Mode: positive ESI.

{"id": "F1", "z": "1+", "prec_mz": 756.5981, "peaks": [[247.2400,48],[259.2429,151,"C19H31+"],[276.2688,999,"C19H34N+"],[277.2711,193],[294.2807,118],[300.2889,162,"C18H38NO2+"],[301.2926,45],[396.3460,107,"C24H46NO3+"],[558.5233,167,"C37H68NO2+ (loss of C6H14O7)"],[559.5286,40],[576.5319,63,"C37H70NO3+ (loss of C6H12O6)"]]}
Call: Likely formula C43H81NO9 ([M+H]+, ion C43H82NO9+). Estimated probability 0.99. Eluted at 9.3 min.

{"id": "F2", "z": "1+", "prec_mz": 887.5670, "peaks": [[533.2534,513,"C33H33N4O3+"],[534.2596,165],[535.2596,43],[592.2678,376,"C37H38NO6+"],[593.2749,999,"C35H37N4O5+"],[594.2794,364],[595.2845,66],[869.5562,181,"C55H73N4O5+ (loss of H2O)"],[870.5588,88],[887.5671,591,"C55H75N4O6+ (precursor)"]]}
Call: Likely formula C55H74N4O6 ([M+H]+, ion C55H75N4O6+). Class: Tetrapyrroles and derivatives. Estimated probability 0.98. Eluted at 10.1 min.

{"id": "F3", "z": "1+", "prec_mz": 230.1397, "peaks": [[102.9480,17],[107.0609,177,"C6H7N2+ (loss of C6H9N3)"],[108.0569,44],[121.0898,18],[124.0865,288,"C6H10N3+ (loss of C6H6N2)"],[125.0926,56],[132.0846,16],[147.0690,26],[148.0861,261,"C8H10N3+ (loss of C4H6N2)"],[149.0820,212,"C7H9N4+ (loss of C5H7N)"],[155.9698,19],[172.0876,83,"C10H10N3+ (loss of C2H6N2)"],[173.0870,62],[176.9869,17],[189.0851,21],[189.1128,156,"C10H13N4+ (loss of C2H3N)"],[190.1199,28],[191.0986,17],[212.0970,19],[213.0790,17],[221.8940,18],[230.1394,999,"C12H16N5+ (precursor)"]]}
Call: The ion is C12H16N5+. Estimated probability 1.00. Eluted at 12.3 min.

{"id": "F4", "z": "1+", "prec_mz": 609.4864, "peaks": [[111.0455,88],[125.0604,41,"C7H9O2+"],[163.1105,81],[165.0909,999,"C10H13O2+"],[166.0945,79],[175.0784,63],[177.0891,49],[181.1225,319,"C11H17O2+"],[189.0976,41],[199.1141,44],[203.1065,113,"C13H15O2+"],[205.1225,77,"C13H17O2+"],[217.1225,123,"C14H17O2+"],[310.3103,49],[437.3423,47,"C30H45O2+ (loss of C10H20O2)"]]}
Call: The ion is C40H65O4+. Estimated probability 0.92. Eluted at 9.6 min.

{"id": "F5", "z": "1+", "prec_mz": 663.4531, "peaks": [[383.1421,179,"C22H24O4P+"],[423.3578,57],[439.2020,481,"C26H32O4P+"],[440.2055,67],[460.3231,43],[495.2632,999,"C30H40O4P+ (loss of C12H24)"],[496.2688,367],[497.2740,71],[551.3262,445,"C34H48O4P+ (loss of C8H16)"],[552.3328,168],[607.3912,164,"C38H56O4P+ (loss of C4H8)"],[608.3984,105,"C38H57O4P+•"],[660.5049,50],[661.5026,40],[663.4495,74,"C42H64O4P+ (precursor)"]]}
Call: Tris(2,4-di-tert-butylphenyl)phosphate, C42H63O4P, [M+H]+, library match (level 2). SMILES CC(C)(C)c1ccc(OP(=O)(Oc2ccc(C(C)(C)C)cc2C(C)(C)C)Oc2ccc(C(C)(C)C)cc2C(C)(C)C)c(C(C)(C)C)c1. Eluted at 10.3 min.

{"id": "F6", "z": "1+", "prec_mz": 887.5666, "peaks": [[533.2544,453,"C33H33N4O3+"],[534.2565,164],[592.2673,328,"C37H38NO6+"],[593.2748,999,"C35H37N4O5+"],[594.2794,398],[595.2851,76],[869.5569,188,"C55H73N4O5+ (loss of H2O)"],[870.5579,91],[887.5667,591,"C55H75N4O6+ (precursor)"]]}
Call: Likely formula C55H74N4O6 ([M+H]+, ion C55H75N4O6+). Estimated probability 0.98. Eluted at 10.1 min.

{"id": "F7", "z": "1+", "prec_mz": 635.4989, "peaks": [[175.1475,88,"C13H19+"],[617.4887,999,"C37H65N2O5+ (loss of H2O)"],[618.4946,460],[619.5010,87],[635.4933,299,"C37H67N2O6+ (precursor)"]]}
Call: Best formula C37H66N2O6 as [M+H]+; not identified further. Eluted at 10.8 min.

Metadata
Source: Atta texana
MS platform: maXis
Run details: material: fungus garden; setting: fungus garden layer C; extract: dichloromethane-methanol (2:1); method: C18 reversed phase LC, maXis Q-TOF, ESI positive
Dataset: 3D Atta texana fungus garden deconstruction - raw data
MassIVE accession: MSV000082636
